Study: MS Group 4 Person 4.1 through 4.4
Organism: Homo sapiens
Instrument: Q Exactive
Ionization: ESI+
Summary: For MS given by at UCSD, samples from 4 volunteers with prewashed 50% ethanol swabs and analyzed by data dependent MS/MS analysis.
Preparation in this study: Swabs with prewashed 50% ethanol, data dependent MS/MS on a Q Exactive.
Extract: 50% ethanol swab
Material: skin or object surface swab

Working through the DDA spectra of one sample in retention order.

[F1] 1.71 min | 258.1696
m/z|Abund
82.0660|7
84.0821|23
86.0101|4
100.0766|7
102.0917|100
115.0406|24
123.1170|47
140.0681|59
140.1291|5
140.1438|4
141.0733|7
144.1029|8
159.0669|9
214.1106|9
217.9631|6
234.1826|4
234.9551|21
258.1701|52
Ion formula C13H24NO4+; adduct and structure open.

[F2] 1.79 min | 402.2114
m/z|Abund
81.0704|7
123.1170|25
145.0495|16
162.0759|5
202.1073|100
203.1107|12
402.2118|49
C19H32NO8+; most likely C19H31NO8 as [M+H]+. No structure assigned. Class: Carboxylic acids and derivatives.
Ranked candidates for C19H31NO8 [M+H]+: CC1(C)CC(OC(=O)CCC(=O)O)CC(C)(C)N1CCOC(=O)CCC(=O)O (in silico) 0.22; something else 0.78
Peak assignments: 402.2118: C19H32NO8+ (precursor); 202.1073: C9H16NO4+; 162.0759: C6H12NO4+; 145.0495: C6H9O4+; 81.0704: C6H9+

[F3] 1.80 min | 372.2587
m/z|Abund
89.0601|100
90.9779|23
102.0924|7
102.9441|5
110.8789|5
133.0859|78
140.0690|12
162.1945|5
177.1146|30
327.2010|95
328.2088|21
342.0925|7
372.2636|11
Ion formula C16H38NO8+; adduct and structure open.
Peak assignments: 372.2636: C16H38NO8+ (precursor); 327.2010: C14H31O8+ (C2H7N lost); 177.1146: C11H15NO+•; 133.0859: C6H13O3+; 89.0601: C4H9O2+

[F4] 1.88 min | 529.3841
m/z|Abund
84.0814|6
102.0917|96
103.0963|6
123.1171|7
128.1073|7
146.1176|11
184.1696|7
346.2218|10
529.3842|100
C28H53N2O7+; most likely C28H52N2O7 as [M+H]+. No structure assigned.
Peak assignments: 529.3842: C28H53N2O7+ (precursor); 346.2218: C17H32NO6+ (C11H21NO lost); 184.1696: C11H22NO+; 146.1176: C7H16NO2+; 128.1073: C7H14NO+; 102.0917: C5H12NO+; 84.0814: C5H10N+

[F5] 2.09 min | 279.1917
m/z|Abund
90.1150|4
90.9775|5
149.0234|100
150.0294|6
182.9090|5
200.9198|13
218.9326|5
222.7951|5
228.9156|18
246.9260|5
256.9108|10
Unassigned.

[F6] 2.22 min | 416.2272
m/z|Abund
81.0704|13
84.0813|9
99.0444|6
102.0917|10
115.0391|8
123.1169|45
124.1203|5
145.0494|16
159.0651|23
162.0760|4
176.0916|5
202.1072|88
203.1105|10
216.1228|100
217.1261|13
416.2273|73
C20H34NO8+; most likely C20H33NO8 as [M+H]+. No structure assigned.
Peak assignments: 416.2273: C20H34NO8+ (precursor); 216.1228: C10H18NO4+; 202.1072: C9H16NO4+; 176.0916: C7H14NO4+; 162.0760: C6H12NO4+; 159.0651: C7H11O4+; 145.0494: C6H9O4+; 115.0391: C5H7O3+; 102.0917: C5H12NO+; 99.0444: C5H7O2+; 84.0813: C5H10N+; 81.0704: C6H9+

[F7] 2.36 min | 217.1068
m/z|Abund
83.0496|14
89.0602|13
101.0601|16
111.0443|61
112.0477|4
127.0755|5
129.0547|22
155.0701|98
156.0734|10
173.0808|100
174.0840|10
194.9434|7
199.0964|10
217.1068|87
Ion formula C10H17O5+; adduct and structure open.
Peak assignments: 217.1068: C10H17O5+ (precursor); 199.0964: C10H15O4+ (H2O lost); 173.0808: C8H13O4+ (C2H4O lost); 155.0701: C8H11O3+ (C2H6O2 lost); 129.0547: C6H9O3+ (C4H8O2 lost); 127.0755: C7H11O2+ (C3H6O3 lost); 111.0443: C6H7O2+ (C4H10O3 lost); 101.0601: C5H9O2+ (C5H8O3 lost); 89.0602: C4H9O2+ (C6H8O3 lost); 83.0496: C5H7O+ (C5H10O4 lost)

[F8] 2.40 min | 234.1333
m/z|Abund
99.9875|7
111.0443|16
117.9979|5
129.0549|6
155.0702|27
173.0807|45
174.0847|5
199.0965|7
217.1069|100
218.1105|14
Ion formula C10H20NO5+; adduct and structure open.
Peak assignments: 217.1069: C10H17O5+ (NH3 lost); 199.0965: C10H15O4+ (H2O + NH3 lost); 173.0807: C8H13O4+ (C2H7NO lost); 155.0702: C8H11O3+ (C2H9NO2 lost); 129.0549: C6H9O3+ (C4H11NO2 lost); 111.0443: C6H7O2+ (C4H13NO3 lost)

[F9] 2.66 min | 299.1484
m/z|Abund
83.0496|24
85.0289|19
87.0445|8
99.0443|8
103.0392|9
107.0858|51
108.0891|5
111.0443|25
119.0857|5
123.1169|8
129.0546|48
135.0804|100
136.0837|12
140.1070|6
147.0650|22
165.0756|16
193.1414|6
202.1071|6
C15H23O6+; most likely C15H22O6 as [M+H]+. No structure assigned.
Ranked candidates for C15H22O6 [M+H]+: Cc1ccc(C2OCC(O)C(C(O)C(O)CO)O2)cc1C 0.16; Cc1ccc(C2OC(CO)C(O)C(C(O)CO)O2)cc1C 0.08; Cc1ccc(C2OCC(O)C(C(O)C(O)CO)O2)c(C)c1 0.06; something else 0.70
Peak assignments: 165.0756: C6H13O5+ (C9H10O lost); 147.0650: C6H11O4+ (C9H12O2 lost); 135.0804: C9H11O+ (C6H12O5 lost); 129.0546: C6H9O3+ (C9H14O3 lost); 119.0857: C9H11+ (C6H12O6 lost); 111.0443: C6H7O2+ (C9H16O4 lost); 107.0858: C8H11+ (C7H12O6 lost); 103.0392: C4H7O3+ (C11H16O3 lost); 99.0443: C5H7O2+; 87.0445: C4H7O2+; 85.0289: C4H5O2+; 83.0496: C5H7O+

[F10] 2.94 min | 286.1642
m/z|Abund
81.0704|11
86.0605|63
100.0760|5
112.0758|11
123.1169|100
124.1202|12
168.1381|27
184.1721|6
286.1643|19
C14H24NO5+; most likely C14H23NO5 as [M+H]+. No structure assigned.
Ranked candidates for C14H23NO5 [M+H]+: CC1(C)CC(OC(=O)CCC(=O)O)CC(C)(C)N1C=O (in silico) 0.21; something else 0.79
Peak assignments: 286.1643: C14H24NO5+ (precursor); 168.1381: C10H18NO+ (C4H6O4 lost); 112.0758: C6H10NO+ (C8H14O4 lost); 100.0760: C5H10NO+ (C9H14O4 lost); 86.0605: C4H8NO+; 81.0704: C6H9+

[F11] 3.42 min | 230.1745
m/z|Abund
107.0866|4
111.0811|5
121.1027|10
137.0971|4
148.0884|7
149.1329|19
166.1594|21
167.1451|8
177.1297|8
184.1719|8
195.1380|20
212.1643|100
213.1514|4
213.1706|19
C12H24NO3+; most likely C12H23NO3 as [M+H]+. No structure assigned. Class: Fatty Acyls.
Ranked candidates for C12H23NO3 [M+H]+: 12-amino-12-oxododecanoic acid, NC(=O)CCCCCCCCCCC(=O)O (in silico) 0.21; something else 0.79
Peak assignments: 212.1643: C12H22NO2+ (H2O lost); 195.1380: C12H19O2+ (H2O + NH3 lost); 166.1594: C11H20N+ (CH2O2 + H2O lost); 149.1329: C11H17+ (CH7NO3 lost); 137.0971: C9H13O+ (C3H11NO2 lost); 111.0811: C7H11O+ (C5H13NO2 lost); 107.0866: C8H11+ (C4H13NO3 lost)

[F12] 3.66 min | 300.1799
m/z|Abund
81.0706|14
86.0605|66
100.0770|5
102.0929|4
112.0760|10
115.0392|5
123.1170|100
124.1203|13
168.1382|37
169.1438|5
Ion formula C15H26NO5+; adduct and structure open.
Peak assignments: 168.1382: C10H18NO+ (C5H8O4 lost); 115.0392: C5H7O3+ (C10H19NO2 lost); 112.0760: C6H10NO+ (C9H16O4 lost); 86.0605: C4H8NO+; 81.0706: C6H9+

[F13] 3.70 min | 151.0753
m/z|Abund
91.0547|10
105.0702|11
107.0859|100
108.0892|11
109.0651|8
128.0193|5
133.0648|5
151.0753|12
C9H11O2+; most likely C9H10O2 as [M+H]+. No structure assigned. Class: Benzene and substituted derivatives.
Ranked candidates for C9H10O2 [M+H]+: 3,4-Dimethylbenzoic acid, Cc1ccc(C(=O)O)cc1C 0.23; Hydrocinnamic acid, O=C(O)CCc1ccccc1 0.09; 3,5-dimethylbenzoic acid, Cc1cc(C)cc(C(=O)O)c1 0.08; 2,3-dimethylbenzoic acid, Cc1cccc(C(=O)O)c1C 0.07; 2,4-dimethylbenzoic acid, Cc1ccc(C(=O)O)c(C)c1 0.05; something else 0.48
Peak assignments: 151.0753: C9H11O2+ (precursor); 133.0648: C9H9O+ (H2O lost); 109.0651: C7H9O+ (C2H2O lost); 107.0859: C8H11+ (CO2 lost); 105.0702: C8H9+ (CH2O2 lost); 91.0547: C7H7+ (C2H4O2 lost)

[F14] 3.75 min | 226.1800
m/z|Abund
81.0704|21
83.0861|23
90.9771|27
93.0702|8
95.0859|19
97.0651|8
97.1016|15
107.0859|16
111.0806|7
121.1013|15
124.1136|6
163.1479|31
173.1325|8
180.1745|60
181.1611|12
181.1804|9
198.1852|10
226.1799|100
Ion formula C13H24NO2+; adduct and structure open.
Ranked candidates: 13-amino-13-oxotridecanoic acid, NC(=O)CCCCCCCCCCCC(=O)O as [M+H-H2O]+ (in silico) 0.09; azacyclotetradecane-2,14-dione, O=C1CCCCCCCCCCCC(=O)N1 as [M+H]+ 0.03; 12-(methylamino)-12-oxododecanoic acid, CNC(=O)CCCCCCCCCCC(=O)O as [M+H-H2O]+ 0.03; something else 0.85
Peak assignments: 226.1799: C13H24NO2+ (precursor); 198.1852: C12H24NO+ (CO lost); 180.1745: C12H22N+ (CH2O2 lost); 173.1325: C13H17+ (2 H2O + NH3 lost); 163.1479: C12H19+ (CH5NO2 lost); 121.1013: C9H13+ (C4H11NO2 lost); 111.0806: C7H11O+ (C6H13NO lost); 107.0859: C8H11+ (C5H13NO2 lost); 97.1016: C7H13+ (C6H11NO2 lost); 97.0651: C6H9O+ (C7H15NO lost); 95.0859: C7H11+ (C6H13NO2 lost); 93.0702: C7H9+ (C6H15NO2 lost); 83.0861: C6H11+ (C7H13NO2 lost); 81.0704: C6H9+ (C7H15NO2 lost)

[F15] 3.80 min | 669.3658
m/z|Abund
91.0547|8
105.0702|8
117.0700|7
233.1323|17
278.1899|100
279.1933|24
Ion formula C42H50N2NaO4+; adduct and structure open.
Ranked candidates for C21H25NO2 [2M+Na]+: CN(C)CCCC1(OC=O)c2ccccc2CCc2ccccc21 (in silico) 0.15; something else 0.85
Peak assignments: 278.1899: C20H24N+; 233.1323: C18H17+; 117.0700: C9H9+; 105.0702: C8H9+; 91.0547: C7H7+

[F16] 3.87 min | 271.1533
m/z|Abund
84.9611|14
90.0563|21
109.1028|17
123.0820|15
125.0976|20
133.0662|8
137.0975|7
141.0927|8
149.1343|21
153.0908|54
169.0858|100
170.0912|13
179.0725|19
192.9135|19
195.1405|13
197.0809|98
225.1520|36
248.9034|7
C14H23O5+; most likely C14H22O5 as [M+H]+. No structure assigned.
Peak assignments: 197.0809: C10H13O4+ (C4H10O lost); 169.0858: C9H13O3+ (C5H10O2 lost); 153.0908: C9H13O2+ (C5H10O3 lost)

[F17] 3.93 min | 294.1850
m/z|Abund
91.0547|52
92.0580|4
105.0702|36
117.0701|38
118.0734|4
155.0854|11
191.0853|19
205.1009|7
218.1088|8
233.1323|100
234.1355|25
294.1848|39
Ion formula C20H24NO+; adduct and structure open. Class: Dibenzocycloheptenes.
Peak assignments: 294.1848: C20H24NO+ (precursor); 233.1323: C18H17+ (C2H7NO lost); 205.1009: C16H13+ (C4H11NO lost); 191.0853: C15H11+ (C5H13NO lost); 155.0854: C12H11+ (C8H13NO lost); 117.0701: C9H9+ (C11H15NO lost); 105.0702: C8H9+ (C12H15NO lost); 91.0547: C7H7+

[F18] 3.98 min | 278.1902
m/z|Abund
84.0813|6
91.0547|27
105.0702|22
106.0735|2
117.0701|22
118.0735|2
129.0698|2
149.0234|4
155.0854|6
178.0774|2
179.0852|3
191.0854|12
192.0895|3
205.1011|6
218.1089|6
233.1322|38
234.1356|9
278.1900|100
Ion formula C20H24N+; adduct and structure open.
Peak assignments: 278.1900: C20H24N+ (precursor); 233.1322: C18H17+ (C2H7N lost); 218.1089: C17H14+•; 205.1011: C16H13+ (C4H11N lost); 191.0854: C15H11+ (C5H13N lost); 179.0852: C14H11+ (C6H13N lost); 155.0854: C12H11+ (C8H13N lost); 129.0698: C10H9+ (C10H15N lost); 117.0701: C9H9+ (C11H15N lost); 105.0702: C8H9+ (C12H15N lost); 91.0547: C7H7+ (C13H17N lost); 84.0813: C5H10N+ (C15H14 lost)

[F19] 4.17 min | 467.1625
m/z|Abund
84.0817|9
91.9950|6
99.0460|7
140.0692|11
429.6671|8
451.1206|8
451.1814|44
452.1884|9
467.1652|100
Unassigned.

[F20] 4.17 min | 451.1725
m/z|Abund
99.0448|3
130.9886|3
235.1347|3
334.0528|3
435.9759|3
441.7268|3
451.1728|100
No confident match or formula.

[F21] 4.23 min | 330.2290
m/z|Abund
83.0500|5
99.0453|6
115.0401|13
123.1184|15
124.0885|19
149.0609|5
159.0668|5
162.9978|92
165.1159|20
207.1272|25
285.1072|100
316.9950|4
Unassigned.

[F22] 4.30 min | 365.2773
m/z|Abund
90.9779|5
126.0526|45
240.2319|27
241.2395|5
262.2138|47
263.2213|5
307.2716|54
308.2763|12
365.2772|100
Lauramidopropyl betaine, CCCCCCCCCCCC(=O)NCCC[N+](C)(C)CC(=O)[O-] or a close isomer (C19H38N2O3, [M+Na]+). Class: Carboxylic acids and derivatives.
Ranked candidates for C19H38N2O3 [M+Na]+: Lauramidopropyl betaine, CCCCCCCCCCCC(=O)NCCC[N+](C)(C)CC(=O)[O-] 0.93; something else 0.07
Peak assignments: 365.2772: C19H38N2NaO3+ (precursor); 307.2716: C17H36N2NaO+ (C2H2O2 lost); 262.2138: C15H29NNaO+ (C4H9NO2 lost); 240.2319: C15H30NO+ (C4H8NNaO2 lost); 126.0526: C4H9NNaO2+

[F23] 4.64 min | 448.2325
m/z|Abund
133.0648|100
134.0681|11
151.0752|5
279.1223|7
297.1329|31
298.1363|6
C24H34NO7+; most likely C24H30O7 as [M+NH4]+. No structure assigned. Class: Benzene and substituted derivatives.
Peak assignments: 297.1329: C15H21O6+ (C9H13NO lost); 279.1223: C15H19O5+ (C9H15NO2 lost); 151.0752: C9H11O2+; 133.0648: C9H9O+

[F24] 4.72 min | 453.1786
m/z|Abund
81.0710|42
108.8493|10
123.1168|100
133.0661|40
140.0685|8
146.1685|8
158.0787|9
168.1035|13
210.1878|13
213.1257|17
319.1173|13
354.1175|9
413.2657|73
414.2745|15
Unknown.

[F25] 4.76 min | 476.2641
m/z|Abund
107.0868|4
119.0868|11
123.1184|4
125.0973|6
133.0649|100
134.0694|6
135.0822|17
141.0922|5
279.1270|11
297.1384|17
Unassigned.

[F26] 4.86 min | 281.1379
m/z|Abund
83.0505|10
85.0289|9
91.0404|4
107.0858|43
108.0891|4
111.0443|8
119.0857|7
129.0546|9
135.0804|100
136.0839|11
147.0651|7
Ion formula C15H21O5+; adduct and structure open.
Ranked candidates for C15H22O6 [M+H-H2O]+: Cc1ccc(C2OC(CO)C(O)C(C(O)CO)O2)cc1C 0.09; Cc1ccc(C2OCC(O)C(C(O)C(O)CO)O2)c(C)c1 0.05; something else 0.86
Peak assignments: 147.0651: C6H11O4+ (C9H10O lost); 135.0804: C9H11O+ (C6H10O4 lost); 129.0546: C6H9O3+ (C9H12O2 lost); 119.0857: C9H11+ (C6H10O5 lost); 111.0443: C6H7O2+ (C9H14O3 lost); 107.0858: C8H11+ (C7H10O5 lost); 85.0289: C4H5O2+ (C11H16O3 lost)

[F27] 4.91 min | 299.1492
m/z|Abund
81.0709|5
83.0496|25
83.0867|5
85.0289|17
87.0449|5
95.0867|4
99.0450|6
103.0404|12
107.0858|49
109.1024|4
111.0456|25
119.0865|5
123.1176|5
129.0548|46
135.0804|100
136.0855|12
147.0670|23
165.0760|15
C15H23O6+; most likely C15H22O6 as [M+H]+. No structure assigned.
Ranked candidates for C15H22O6 [M+H]+: Cc1ccc(C2OCC(O)C(C(O)C(O)CO)O2)cc1C 0.09; Cc1ccc(C2OC(CO)C(O)C(C(O)CO)O2)cc1C 0.08; Cc1ccc(C2OCC(O)C(C(O)C(O)CO)O2)c(C)c1 0.06; something else 0.77
Peak assignments: 165.0760: C6H13O5+ (C9H10O lost); 135.0804: C9H11O+ (C6H12O5 lost); 129.0548: C6H9O3+ (C9H14O3 lost); 119.0865: C9H11+ (C6H12O6 lost); 109.1024: C8H13+ (C7H10O6 lost); 107.0858: C8H11+ (C7H12O6 lost); 99.0450: C5H7O2+; 95.0867: C7H11+; 87.0449: C4H7O2+; 85.0289: C4H5O2+; 83.0496: C5H7O+; 81.0709: C6H9+

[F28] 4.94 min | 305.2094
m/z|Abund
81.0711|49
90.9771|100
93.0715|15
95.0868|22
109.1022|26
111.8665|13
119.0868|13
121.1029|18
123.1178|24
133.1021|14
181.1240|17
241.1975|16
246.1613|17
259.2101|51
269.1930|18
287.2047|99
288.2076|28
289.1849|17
Unknown.

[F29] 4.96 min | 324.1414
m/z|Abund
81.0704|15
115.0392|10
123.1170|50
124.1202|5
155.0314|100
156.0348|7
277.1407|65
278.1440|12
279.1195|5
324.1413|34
C14H23NNaO6+; most likely C14H23NO6 as [M+Na]+. No structure assigned. Class: Fatty Acyls.
Peak assignments: 324.1413: C14H23NNaO6+ (precursor); 155.0314: C5H8NaO4+ (C9H15NO2 lost); 115.0392: C5H7O3+; 81.0704: C6H9+
